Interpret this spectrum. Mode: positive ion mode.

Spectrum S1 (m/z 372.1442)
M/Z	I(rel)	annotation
372.1447	1000	C18H24ClN3NaO2+ precursor
247.0993	353	C14H16ClN2+
126.0529	327	C4H9NNaO2+
90.9767	167
163.0753	136	C10H11O2+
86.0964	91	C5H12N+
249.0965	87
248.1026	73
181.0864	63
360.8348	51
129.1027	49	C6H13N2O+
249.0425	45	C12H10ClN2O2+
91.8878	43
120.0788	43	C6H11NNa+
Call: Likely formula C18H24ClN3O2 ([M+Na]+, ion C18H24ClN3NaO2+). Likely class: Quinolines and derivatives. This ion alone may not settle the call. tR 2.3 min.

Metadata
Organism or sample type: Homo sapiens
Mass spectrometer: Q Exactive
Study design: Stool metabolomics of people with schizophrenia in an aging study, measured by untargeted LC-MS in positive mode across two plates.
Sample metadata: clinical group: schizophrenia; method: positive mode, Q Exactive; material: stool
Title: Schizophrenia and aging study
MassIVE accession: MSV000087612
